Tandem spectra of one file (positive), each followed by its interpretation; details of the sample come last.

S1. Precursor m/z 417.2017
big peaks (above 33% of base peak): 357.1450 [C19H21N2O5+ (C3H8O lost)] 386.1831 [C21H26N2O5+•]. mid-size peaks (8-33%): 358.1483 343.1653 [C19H23N2O4+ (C3H6O2 lost)]. small peaks (below 8%): 387.1880 297.1234 [C17H17N2O3+] 344.1737 327.1741 385.1842 245.1324 [C19H17+] 176.0726 371.1955 [C21H27N2O4+ (CH2O2 lost)] 239.0955 359.1453 240.1010 388.1904 325.1501 298.1259.
Identity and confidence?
C22H29N2O6+; most likely C22H28N2O6 as [M+H]+. No structure assigned. Confidence 0.94. Retention 3.9 min.
Candidates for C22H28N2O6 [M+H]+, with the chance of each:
CCC1NC2CC3(C(=O)N(OC)c4cc(OC)ccc43)C3OCC2C1C3OC(C)=O (in silico): 0.11
CCC1(CO)NC2CC3(C(=O)N(OC)c4ccccc43)C3OCC2C1C3OC(C)=O: 0.06
none of these: 0.83

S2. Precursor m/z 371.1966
big peaks (above 33% of base peak): 340.1776 [C20H24N2O3+•] 325.1551 [C19H21N2O3+ (C2H6O lost)] 311.1397 [C18H19N2O3+ (C3H8O lost)] 313.1550 [C18H21N2O3+ (C3H6O lost)] 176.0694. mid-size peaks (8-33%): 341.1833 326.1560 342.1934 [C20H26N2O3+•] 267.1282 371.1988 [C21H27N2O4+ (precursor)] 178.1256 312.1423 191.1330 339.1716 [C20H23N2O3+ (CH4O lost)] 283.1410. small peaks (below 8%): 227.1087 174.0876 292.1329 [C19H18NO2+ (C2H9NO2 lost)].
What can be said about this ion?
C21H27N2O4+; most likely C21H26N2O4 as [M+H]+. No structure assigned. Class: Gelsemium alkaloids. Confidence 0.95. Retention 3.9 min.
Candidates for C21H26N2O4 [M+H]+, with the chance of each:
Humantenirine, CC=C1CNC2CC3(C(=O)N(OC)c4cc(OC)ccc43)C3CC1C2CO3: 0.17
CC=C1CN(C)C2CC3(C(=O)N(OC)c4cc(O)ccc43)C3CC1C2CO3: 0.03
none of these: 0.80

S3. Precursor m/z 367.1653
big peaks (above 33% of base peak): 253.0979 [C15H13N2O2+] 336.1462 [C20H20N2O3+•]. mid-size peaks (8-33%): 277.0980 [C17H13N2O2+ (C4H10O2 lost)] 248.1071 [C17H14NO+] 305.1279 [C19H17N2O2+ (C2H6O2 lost)] 308.1500 277.1312 [C15H19NO4+•] 249.1094 234.0932 246.0921 [C17H12NO+] 260.1097 242.0949 254.1013 306.1341 188.0718 232.1130 [C17H14N+] 210.0905 [C14H12NO+] 208.0746 [C14H10NO+].
Annotation?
C21H23N2O4+; most likely C21H22N2O4 as [M+H]+. No structure assigned. Confidence 0.92. Retention 4.1 min.

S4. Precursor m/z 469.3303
big peaks (above 33% of base peak): 405.3150 [C29H41O+ (CH2O2 + H2O lost)] 201.1640 [C15H21+] 199.1477 [C15H19+] 187.1471 [C14H19+] 213.1641 [C16H21+] 203.1435 [C14H19O+] 185.1326 [C14H17+]. mid-size peaks (8-33%): 219.1738 [C15H23O+] 406.3172 217.1600 211.1482 [C16H19+] 245.1523 [C16H21O2+] 253.1936 [C19H25+] 189.1641 [C14H21+] 173.1308 205.1592 [C14H21O+] 241.1936 451.3179.
Best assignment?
The ion is C30H45O4+. Confidence 1.00. Retention 4.9 min.

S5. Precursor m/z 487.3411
big peaks (above 33% of base peak): 201.1631 [C15H21+] 187.1467 203.1433 [C14H19O+] 205.1583 [C14H21O+]. mid-size peaks (8-33%): 199.1475 [C15H19+] 189.1619 487.3392 [C30H47O5+ (precursor)] 405.3120 191.1446 185.1332 [C14H17+] 213.1651 423.3239 [C29H43O2+ (CH2O2 + H2O lost)] 217.1566 233.1538 [C15H21O2+] 175.1450 197.1293 451.3267 229.1581 [C16H21O+].
Which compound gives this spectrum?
The ion is C30H47O5+. Confidence 0.99. Retention 4.9 min.

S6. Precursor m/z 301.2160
big peaks (above 33% of base peak): 255.2107 [C19H27+ (CH2O2 lost)]. mid-size peaks (8-33%): 199.1476 [C15H19+] 240.1872 [C18H24+•] 256.2129 212.1561 [C16H20+•] 301.2155 [C20H29O2+ (precursor)] 283.2063 [C20H27O+ (H2O lost)] 201.1642 [C15H21+] 213.1643 [C16H21+ (C4H8O2 lost)]. small peaks (below 8%): 185.1326 [C14H17+] 171.1176 [C13H15+] 173.1318 [C13H17+] 225.1637 [C17H21+ (C3H8O2 lost)] 197.1313 211.1497 241.1920 257.2186 226.1712.
Which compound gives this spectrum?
The ion is C20H29O2+. Confidence 1.00. Retention 5.8 min.

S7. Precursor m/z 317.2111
big peaks (above 33% of base peak): 253.1947 [C19H25+ (CH2O2 + H2O lost)] 211.1477 [C16H19+] 197.1313 [C15H17+] 201.1619 183.1190 271.2052 [C19H27O+ (CH2O2 lost)]. mid-size peaks (8-33%): 215.1431 [C15H19O+] 299.1981 243.2132 212.1504 317.2130 [C20H29O3+ (precursor)] 272.2124 [C19H28O+•] 199.1448 201.1249 185.1324 [C14H17+] 254.2011 229.1980 181.0985.
Best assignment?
The ion is C20H29O3+. Confidence 1.00. Retention 6.1 min.

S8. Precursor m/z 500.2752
big peaks (above 33% of base peak): 457.2330 [C21H39NaO7P+ (C2H5N lost)] 337.2720. mid-size peaks (8-33%): 458.2374 473.1957 439.2243 377.2701 359.2560 [C21H36NaO3+] 338.2770 474.1992 195.0053 455.1785. small peaks (below 8%): 439.2777 497.3141 440.2227 381.7889 455.3268 379.2375 437.2919.
Best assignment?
C23H44NNaO7P+; most likely C23H44NO7P as [M+Na]+. No structure assigned. Confidence 0.94. Retention 6.3 min.

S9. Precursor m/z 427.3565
big peaks (above 33% of base peak): 205.1586 [C14H21O+] 207.1737 [C14H23O+]. mid-size peaks (8-33%): 187.1489 [C14H19+] 427.3508 189.1642 [C14H21+] 409.3452 [C29H45O+ (H2O lost)] 201.1681 206.1638 269.2237 255.2065 425.3427 256.2140 291.2341 219.1729 217.1976 197.1319 [C15H17+] 263.1990 [C17H27O2+] 178.1672.
Best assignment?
The ion is C29H47O2+. Confidence 0.98. Retention 7.4 min.
Candidates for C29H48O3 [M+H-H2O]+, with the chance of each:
Messagenin, CC(=O)C1CCC2(CO)CCC3(C)C(CCC4C5(C)CCC(O)C(C)(C)C5CCC43C)C12: 0.29
CC1CCC2CCC3(C)C(=CCC4C5(C)CC(O)C(O)C(C)(C)C5CCC43C)C2C1(C)O: 0.15
none of these: 0.56

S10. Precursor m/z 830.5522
big peaks (above 33% of base peak): 184.0738 [C5H15NO4P+]. mid-size peaks (8-33%): 185.0768 827.4865 385.2377 [C24H33O4+] 778.5405 828.5562 251.1590 441.2363 [C22H35NO8+•] 812.5342 648.4365 666.2397 259.1695 [C17H23O2+] 376.0763 786.5029 431.2039 175.1446 507.2856 827.9547.
Best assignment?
The ion is C44H81NO11P+. Confidence 0.92. Retention 7.6 min.

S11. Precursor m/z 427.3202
big peaks (above 33% of base peak): 381.3140 [C27H41O+ (CH2O2 lost)] 427.3211 [C28H43O3+ (precursor)] 340.2767 [C24H36O+•]. mid-size peaks (8-33%): 243.1748 [C17H23O+] 409.3043 339.2682 [C24H35O+ (C4H8O2 lost)] 382.3206 341.2803 213.1664 311.2374 [C22H31O+] 191.1775 383.3221 312.2447 [C22H32O+•] 175.1163 353.2855 325.2502. small peaks (below 8%): 410.3110 337.2483.
Best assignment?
The ion is C28H43O3+. Confidence 0.98. Retention 8.2 min.

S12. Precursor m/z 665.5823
big peaks (above 33% of base peak): 351.3005 [C21H39N2O2+] 369.3102 [C21H41N2O3+] 352.2843 [C21H38NO3+] 665.5887 [C40H77N2O5+ (precursor)]. mid-size peaks (8-33%): 387.3229 [C21H43N2O4+] 411.3560 [C24H47N2O3+] 333.2906 [C21H37N2O+] 365.3162 [C22H41N2O2+] 663.4563 370.3212 663.4146 353.2895 237.2195 383.3298 201.1655. small peaks (below 8%): 412.3584 334.2953 423.3172.
Best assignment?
C40H77N2O5+; most likely C40H76N2O5 as [M+H]+. No structure assigned. Class: Carboxylic acids and derivatives. Confidence 0.93. Retention 8.3 min.
Candidates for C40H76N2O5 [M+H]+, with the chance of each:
CCCCCCCCCCCCCC(CC(=O)NC(CCCN)C(=O)O)OC(=O)CCCCCCCCCC1CC1CCCCCC: 0.21
CCCCCCCCCC=CCCCCCCCC(=O)OC(CCCCCCCC)CCCCCCC(=O)NC(CCCN)C(=O)O: 0.18
none of these: 0.61

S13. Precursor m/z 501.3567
big peaks (above 33% of base peak): 423.3246 [C29H43O2+ (C2H6O3 lost)] 483.3448 [C31H47O4+ (H2O lost)] 499.3090. mid-size peaks (8-33%): 501.3609 [C31H49O5+ (precursor)] 424.3304 484.3528 [C31H48O4+•] 381.3114 441.3301. small peaks (below 8%): 455.3519 [C30H47O3+ (CH2O2 lost)] 244.1760 335.2284 387.2695 [C28H35O+] 405.3206 321.2489 340.2747 499.4252 204.1727 376.3059.
Which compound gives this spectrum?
The ion is C31H49O5+. Confidence 0.97. Retention 8.5 min.

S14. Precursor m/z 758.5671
big peaks (above 33% of base peak): 184.0725 [C5H15NO4P+] 597.4874 598.4930. small peaks (below 8%): 599.4882 317.2500 185.0796 758.5652 [C42H81NO8P+ (precursor)] 261.2168 337.2734 755.5266 421.3086 306.2801 531.3439 478.3358 217.1563 173.1323 263.2344 243.2108.
Which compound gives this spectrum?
PC 34:2, C42H80NO8P, [M+H]+; phosphatidylcholine by its class-specific fragments. Only the total of carbons and double bonds is known. Retention 8.6 min.

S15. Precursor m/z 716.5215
big peaks (above 33% of base peak): 575.5007 [C37H67O4+] 576.5061. mid-size peaks (8-33%): 577.5111 437.3373 [C23H50O5P+] 714.4785 423.3590 [C23H52O4P+] 439.3556 [C23H52O5P+] 713.5127 239.2382 658.4290. small peaks (below 8%): 695.5251 275.1472 559.4812 282.2835 337.2687 341.3167 491.2535 403.2486.
What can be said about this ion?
The ion is C39H75NO8P+. Confidence 0.99. Retention 8.8 min.

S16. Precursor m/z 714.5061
big peaks (above 33% of base peak): 573.4857 [C37H65O4+] 575.5047 [C37H67O4+] 574.4933 [C33H69NO4P+]. mid-size peaks (8-33%): 423.3610 [C23H52O4P+] 576.5017 334.1739 239.2318 317.2451 304.2589 437.3429 318.2493 486.2893 712.5078 261.2178. small peaks (below 8%): 430.2015 311.1477 424.3655 325.2863.
Annotation?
Fragments are those of a phosphatidylethanolamine. Mass fits PE 34:3, C39H72NO8P, as [M+H]+. Sum composition; the individual chains are not resolved. Retention 9.0 min.

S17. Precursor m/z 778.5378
big peaks (above 33% of base peak): 184.0727 [C5H15NO4P+]. mid-size peaks (8-33%): 423.3652 775.5208 776.5428. small peaks (below 8%): 439.3580 [C30H47O2+] 437.3366 [C23H50O5P+] 693.9957 421.3392 438.3444 227.1436 [C16H19O+] 597.4857 356.0743 459.3252 431.2762 [C19H44O8P+] 631.4388 354.1683 461.3324 589.5151.
Annotation?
Fragments are those of a phosphatidylcholine. Mass fits PC 36:6, C44H76NO8P, as [M+H]+. Sum composition; the individual chains are not resolved. Retention 9.4 min.

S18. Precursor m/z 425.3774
big peaks (above 33% of base peak): 189.1641 [C14H21+] 203.1793 [C15H23+] 407.3687 [C30H47+ (H2O lost)] 271.2404 [C20H31+] 191.1803 245.2272 [C18H29+] 215.1807 217.1957 [C16H25+] 201.1644 [C15H21+] 229.1965. mid-size peaks (8-33%): 257.2257 [C19H29+] 175.1480 [C13H19+] 425.3771 [C30H49O+ (precursor)] 285.2565 [C21H33+] 187.1478 [C14H19+] 205.1946 [C15H25+] 408.3722 243.2076.
Which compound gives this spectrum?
The ion is C30H49O+. Confidence 1.00. Retention 10.0 min.

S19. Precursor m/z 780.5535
big peaks (above 33% of base peak): 184.0733 [C5H15NO4P+] 423.3649. mid-size peaks (8-33%): 705.5424 424.3625 185.0781 356.0773 437.3393 357.0722 [C15H18O8P+] 777.5849 780.5425. small peaks (below 8%): 300.0643 778.5532 358.0626 223.0642 299.0662 [C13H16O6P+] 777.5262 359.0320 355.0707.
Identity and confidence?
Level 3: PC 36:5 | C44H78NO8P | [M+H]+. Only the total of carbons and double bonds is known. Retention 10.1 min.

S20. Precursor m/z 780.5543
big peaks (above 33% of base peak): 184.0728 [C5H15NO4P+]. mid-size peaks (8-33%): 283.2614 423.3568 778.5956 421.3383 308.1489 [C16H22NO5+] 284.2635. small peaks (below 8%): 423.3192 777.5693 285.0182 521.3490 356.0678 187.1454 437.3503 693.9897 777.5051 203.1919 407.3669 [C30H47+].
Which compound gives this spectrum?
Level 3: PC 36:5 | C44H78NO8P | [M+H]+. Only the total of carbons and double bonds is known. Retention 10.4 min.

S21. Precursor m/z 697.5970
big peaks (above 33% of base peak): 435.3830 [C28H51O3+] 209.1905 [C14H25O+] 417.3724 191.1800 [C14H23+]. mid-size peaks (8-33%): 227.2020 423.3592 210.1931 418.3734 453.3976 399.3652 436.3888 407.3552 192.1878 681.6216 389.3419. small peaks (below 8%): 199.1464 233.1924 237.2230.
What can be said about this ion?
C42H81O7+; most likely C42H80O7 as [M+H]+. No structure assigned. Confidence 0.94. Retention 10.6 min.

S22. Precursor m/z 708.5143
big peaks (above 33% of base peak): 423.3617 [C30H47O+] 691.4846 [C38H64N6NaO4+ (NH3 lost)]. mid-size peaks (8-33%): 706.5259 565.3401 424.3656 692.4914 579.3612 [C30H48N6NaO4+] 437.3438 693.4929. small peaks (below 8%): 453.2227 [C21H30N6NaO4+] 327.0763 377.3173 594.4092 [C31H53N7NaO3+] 405.3532 [C19H45N6O3+] 705.5043 550.4059 393.3130 409.3487.
Which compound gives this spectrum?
Formula only (level 4): C38H67N7O4, [M+Na]+. Retention 10.6 min.

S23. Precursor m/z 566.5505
big peaks (above 33% of base peak): 282.2789 [C18H36NO+] 310.3116 [C20H40NO+]. mid-size peaks (8-33%): 283.2817 300.2886 [C18H38NO2+] 311.3070 566.5557 [C36H72NO3+ (precursor)]. small peaks (below 8%): 169.1032 288.2472 335.2989 429.2413 347.2271 204.1875 409.0224 564.5504 546.3056 174.8897 278.0003 320.1918.
What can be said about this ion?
C36H72NO3+; most likely C36H71NO3 as [M+H]+. No structure assigned. Class: Fatty Acyls. Confidence 0.95. Retention 10.9 min.
Candidates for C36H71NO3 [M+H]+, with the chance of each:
CCCCCCCCCCCCCCCCCC(=O)NCCOC(=O)CCCCCCCCCCCCCCC (in silico): 0.08
CCCCCCCCCCCCCCCCCC(=O)OCCNC(=O)CCCCCCCCCCCCCCC (in silico): 0.06
N-hexadecanoyl-N-(2-hydroxyethyl)octadecanamide, CCCCCCCCCCCCCCCCCC(=O)N(CCO)C(=O)CCCCCCCCCCCCCCC: 0.05
none of these: 0.81

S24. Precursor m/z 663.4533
big peaks (above 33% of base peak): 495.2651 [C30H40O4P+] 551.3273 [C34H48O4P+] 496.2695. mid-size peaks (8-33%): 439.2034 [C26H32O4P+] 552.3345 [C34H49O4P+•] 607.3875. small peaks (below 8%): 608.3925 553.3355 383.1411 [C22H24O4P+] 497.2719 440.2102 327.0776 [C18H16O4P+] 554.3328.
Identity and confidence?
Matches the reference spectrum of Tris(2,4-di-tert-butylphenyl)phosphate. Formula C42H63O4P, ion [M+H]+, structure P(=O)(Oc1ccc(C(C)(C)C)cc1C(C)(C)C)(Oc1ccc(C(C)(C)C)cc1C(C)(C)C)Oc1ccc(C(C)(C)C)cc1C(C)(C)C. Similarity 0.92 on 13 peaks. Retention 11.3 min.

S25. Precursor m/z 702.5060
big peaks (above 33% of base peak): 561.4838 562.4879. mid-size peaks (8-33%): 263.2341 563.4971 406.3510 [C22H48NO5+] 225.2195. small peaks (below 8%): 700.5417 604.5286 [C38H70NO4+ (H3PO4 lost)] 306.2775 [C20H36NO+] 601.5207 408.9819 559.4993 438.2982 [C21H45NO6P+] 299.2543 589.5028 699.5455 634.9778 337.2676.
Identity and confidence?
Level 3: PE 33:2 | C38H72NO8P | [M+H]+. Retention 12.1 min.

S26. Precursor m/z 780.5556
big peaks (above 33% of base peak): 184.0738 [C5H15NO4P+]. mid-size peaks (8-33%): 337.2068 226.9517 195.0051 [C5H8O6P+] 575.5060 423.3628 [C30H47O+] 256.1566 778.5906 583.3034 720.4644 461.1805 633.8267 719.5315 777.8353 181.0069 612.4948 [C32H71NO7P+] 710.5129 [C40H73NO7P+ (C4H6O lost)] 362.9229.
What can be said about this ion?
PC 36:5, C44H78NO8P, [M+H]+; phosphatidylcholine by its class-specific fragments. Only the total of carbons and double bonds is known. Retention 12.2 min.

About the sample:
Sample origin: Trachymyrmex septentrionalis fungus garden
MS platform: maXis
Study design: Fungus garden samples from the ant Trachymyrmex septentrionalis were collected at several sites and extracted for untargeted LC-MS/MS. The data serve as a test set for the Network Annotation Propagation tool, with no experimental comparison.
Method: C18 reversed phase, ESI, maXis Q-TOF
Material: fungus garden
Extract: dichloromethane/methanol
Dataset: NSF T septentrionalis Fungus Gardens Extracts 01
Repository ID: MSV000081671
